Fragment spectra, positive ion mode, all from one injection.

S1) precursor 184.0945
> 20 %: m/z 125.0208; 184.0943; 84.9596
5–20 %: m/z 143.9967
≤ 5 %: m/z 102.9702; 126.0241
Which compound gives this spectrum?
Ion formula C7H15NNaO3+; adduct and structure open. Likely class: Organonitrogen compounds. This ion alone may not settle the call. Estimated probability 0.91. Elutes at 0.3 min.
Peak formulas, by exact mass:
  125.0208 C4H6NaO3+ loss of C3H9N
  184.0943 C7H15NNaO3+ (precursor)

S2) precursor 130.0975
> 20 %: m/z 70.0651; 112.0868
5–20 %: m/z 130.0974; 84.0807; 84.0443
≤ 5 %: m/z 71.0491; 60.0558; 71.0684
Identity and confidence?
Likely formula C5H11N3O ([M+H]+, ion C5H12N3O+). Estimated probability 0.86. Elutes at 0.3 min.
Chance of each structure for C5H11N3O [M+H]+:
  0.30 4-guanidinobutanal, N=C(N)NCCCC=O
  0.15 2-hydroxypyrrolidine-1-carboximidamide, N=C(N)N1CCCC1O
  0.55 other
Peak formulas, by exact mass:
  70.0651 C4H8N+ loss of CH4N2O
  71.0491 C4H7O+ loss of CH5N3
  84.0443 C4H6NO+ loss of CH6N2
  112.0868 C5H10N3+ loss of H2O
  130.0974 C5H12N3O+ (precursor)

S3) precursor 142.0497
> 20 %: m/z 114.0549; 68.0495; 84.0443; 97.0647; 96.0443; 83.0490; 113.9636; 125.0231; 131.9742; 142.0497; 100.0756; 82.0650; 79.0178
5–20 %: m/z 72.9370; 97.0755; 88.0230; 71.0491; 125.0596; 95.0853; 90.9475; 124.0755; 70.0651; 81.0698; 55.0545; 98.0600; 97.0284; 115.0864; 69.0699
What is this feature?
Ion formula C6H8NO3+; adduct and structure open. May be an in-source fragment. Estimated probability 0.99. Elutes at 0.4 min.
Peak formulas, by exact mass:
  55.0545 C4H7+ loss of C2HNO3
  68.0495 C4H6N+ loss of C2H2O3
  70.0651 C4H8N+ loss of C2O3
  71.0491 C4H7O+ loss of C2HNO2
  79.0178 C5H3O+ loss of CH5NO2
  83.0490 C5H7O+ loss of CHNO2
  84.0443 C4H6NO+ loss of C2H2O2
  96.0443 C5H6NO+ loss of CH2O2
  97.0284 C5H5O2+ loss of CH3NO
  98.0600 C5H8NO+ loss of CO2
  114.0549 C5H8NO2+ loss of CO
  125.0231 C6H5O3+ loss of NH3
  142.0497 C6H8NO3+ (precursor)

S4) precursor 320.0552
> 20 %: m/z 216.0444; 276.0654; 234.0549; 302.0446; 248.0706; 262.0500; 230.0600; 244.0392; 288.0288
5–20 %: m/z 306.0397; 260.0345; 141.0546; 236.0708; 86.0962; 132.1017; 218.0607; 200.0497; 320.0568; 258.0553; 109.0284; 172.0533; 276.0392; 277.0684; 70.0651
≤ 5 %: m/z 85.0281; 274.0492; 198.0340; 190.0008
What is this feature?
Level 4: C18H9NO5 | [M+H]+. Elutes at 0.4 min.
Peak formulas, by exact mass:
  218.0607 C15H8NO+ loss of C3H2O4
  234.0549 C15H8NO2+ loss of C3H2O3
  236.0708 C15H10NO2+ loss of C3O3
  248.0706 C16H10NO2+ loss of C2O3
  276.0654 C17H10NO3+ loss of CO2
  320.0568 C18H10NO5+ (precursor)

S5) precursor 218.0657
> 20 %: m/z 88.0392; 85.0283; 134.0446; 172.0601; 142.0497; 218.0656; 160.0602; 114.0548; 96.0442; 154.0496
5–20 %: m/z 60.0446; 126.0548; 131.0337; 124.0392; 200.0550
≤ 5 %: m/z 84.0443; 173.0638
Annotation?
Ion formula C8H12NO6+; adduct and structure open. Likely class: Carboxylic acids and derivatives. Estimated probability 1.00. Elutes at 0.4 min.
Peak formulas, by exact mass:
  60.0446 C2H6NO+ loss of C6H6O5
  85.0283 C4H5O2+ loss of C4H7NO4
  88.0392 C3H6NO2+ loss of C5H6O4
  96.0442 C5H6NO+ loss of C3H6O5
  114.0548 C5H8NO2+ loss of C3H4O4
  124.0392 C6H6NO2+ loss of C2H6O4
  126.0548 C6H8NO2+ loss of C2H4O4
  131.0337 C5H7O4+ loss of C3H5NO2
  134.0446 C4H8NO4+ loss of C4H4O2
  142.0497 C6H8NO3+ loss of C2H4O3
  154.0496 C7H8NO3+ loss of CH2O2 + H2O
  160.0602 C6H10NO4+ loss of C2H2O2
  172.0601 C7H10NO4+ loss of CH2O2
  200.0550 C8H10NO5+ loss of H2O
  218.0656 C8H12NO6+ (precursor)

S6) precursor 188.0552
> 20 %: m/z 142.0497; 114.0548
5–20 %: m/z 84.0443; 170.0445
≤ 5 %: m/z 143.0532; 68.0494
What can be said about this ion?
Ion formula C7H10NO5+; adduct and structure open. Likely class: Carboxylic acids and derivatives. Estimated probability 0.99. Elutes at 0.4 min.
Chance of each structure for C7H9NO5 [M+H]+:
  0.22 Macpca, O=C(O)CC(=O)NC1(C(=O)O)CC1
  0.78 other
Peak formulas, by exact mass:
  84.0443 C4H6NO+ loss of C3H4O4
  114.0548 C5H8NO2+ loss of C2H2O3
  142.0497 C6H8NO3+ loss of CH2O2
  170.0445 C7H8NO4+ loss of H2O

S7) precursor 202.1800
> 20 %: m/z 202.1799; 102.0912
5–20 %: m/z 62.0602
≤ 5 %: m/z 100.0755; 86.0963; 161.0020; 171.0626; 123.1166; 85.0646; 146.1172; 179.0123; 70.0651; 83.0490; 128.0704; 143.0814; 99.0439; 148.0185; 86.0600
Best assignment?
Likely formula C11H23NO2 ([M+H]+, ion C11H24NO2+). Estimated probability 0.90. Elutes at 0.4 min.
Chance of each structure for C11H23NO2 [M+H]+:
  0.18 4-Hydroxy-1-(2-hydroxyethyl)-2,2,6,6-tetramethylpiperidine, CC1(C)CC(O)CC(C)(C)N1CCO
  0.03 1-(2-hydroxyethyl)-2,2,5,5-tetramethylpiperidin-4-ol, CC1(C)CN(CCO)C(C)(C)CC1O
  0.79 other
Peak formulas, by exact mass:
  62.0602 C2H8NO+ loss of C9H16O
  85.0646 C5H9O+ loss of C6H15NO
  86.0963 C5H12N+ loss of C6H12O2
  100.0755 C5H10NO+ loss of C6H14O
  102.0912 C5H12NO+ loss of C6H12O
  123.1166 C9H15+ loss of C2H9NO2
  146.1172 C7H16NO2+ loss of C4H8
  202.1799 C11H24NO2+ (precursor)

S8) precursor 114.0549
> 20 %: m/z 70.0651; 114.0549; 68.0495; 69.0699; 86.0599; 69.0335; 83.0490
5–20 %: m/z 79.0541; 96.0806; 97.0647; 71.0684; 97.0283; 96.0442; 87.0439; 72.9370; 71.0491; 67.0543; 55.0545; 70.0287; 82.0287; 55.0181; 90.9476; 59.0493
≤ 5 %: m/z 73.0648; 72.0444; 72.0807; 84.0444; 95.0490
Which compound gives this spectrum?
Ion formula C5H8NO2+; adduct and structure open. Estimated probability 1.00. Possibly an in-source product of S3. Elutes at 0.4 min.
Peak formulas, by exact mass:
  55.0181 C3H3O+ loss of C2H5NO
  55.0545 C4H7+ loss of CHNO2
  59.0493 C3H7O+ loss of C2HNO
  68.0495 C4H6N+ loss of CH2O2
  69.0335 C4H5O+ loss of CH3NO
  70.0287 C3H4NO+ loss of C2H4O
  70.0651 C4H8N+ loss of CO2
  71.0491 C4H7O+ loss of HNCO
  72.0444 C3H6NO+ loss of C2H2O
  82.0287 C4H4NO+ loss of CH4O
  84.0444 C4H6NO+ loss of CH2O
  86.0599 C4H8NO+ loss of CO
  87.0439 C4H7O2+ loss of HCN
  96.0442 C5H6NO+ loss of H2O
  97.0283 C5H5O2+ loss of NH3
  114.0549 C5H8NO2+ (precursor)

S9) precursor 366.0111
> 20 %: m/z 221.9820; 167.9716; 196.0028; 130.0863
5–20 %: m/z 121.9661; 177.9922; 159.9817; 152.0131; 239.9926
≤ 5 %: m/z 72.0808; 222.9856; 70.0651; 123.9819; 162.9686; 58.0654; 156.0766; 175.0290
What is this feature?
Not annotated. Elutes at 0.4 min.

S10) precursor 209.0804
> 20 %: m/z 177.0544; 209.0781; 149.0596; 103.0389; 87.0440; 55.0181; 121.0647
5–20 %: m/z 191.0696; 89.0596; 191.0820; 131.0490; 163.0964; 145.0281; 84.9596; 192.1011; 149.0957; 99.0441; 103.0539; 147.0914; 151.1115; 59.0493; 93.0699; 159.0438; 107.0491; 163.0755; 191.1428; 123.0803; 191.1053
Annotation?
Unassigned. Elutes at 0.4 min.

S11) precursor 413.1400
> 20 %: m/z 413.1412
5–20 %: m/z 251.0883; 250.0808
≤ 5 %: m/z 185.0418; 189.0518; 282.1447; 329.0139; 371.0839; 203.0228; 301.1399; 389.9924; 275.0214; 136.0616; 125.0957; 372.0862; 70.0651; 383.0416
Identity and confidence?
Likely formula C17H26O10 ([M+Na]+, ion C17H26NaO10+). Estimated probability 0.91. Elutes at 0.7 min.
Chance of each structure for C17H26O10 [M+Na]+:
  0.48 COc1cc(CC(O)CO)cc(OC)c1OC1OC(CO)C(O)C(O)C1O
  0.52 other
Peak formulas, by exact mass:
  125.0957 C8H13O+
  185.0418 C6H10NaO5+
  189.0518 C9H10NaO3+
  250.0808 C11H15NaO5+•
  251.0883 C11H16NaO5+ loss of C6H10O5
  301.1399 C16H22NaO4+ loss of CH4O6
  413.1412 C17H26NaO10+ (precursor)

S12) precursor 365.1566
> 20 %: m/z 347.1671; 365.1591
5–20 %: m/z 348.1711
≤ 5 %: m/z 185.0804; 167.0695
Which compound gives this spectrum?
No confident match or formula. Elutes at 2.0 min.

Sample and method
Source given for the study: built environment
MS platform: Q Exactive
Preparation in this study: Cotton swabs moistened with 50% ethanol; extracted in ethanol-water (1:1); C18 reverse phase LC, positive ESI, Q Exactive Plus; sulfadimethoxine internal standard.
Surface location: water_fountain
Extract: 50% ethanol
Setting: office building
Material: metal surface swab
Method: C18 positive ESI Q Exactive Plus
Project: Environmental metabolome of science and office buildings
Keywords: built environment
MassIVE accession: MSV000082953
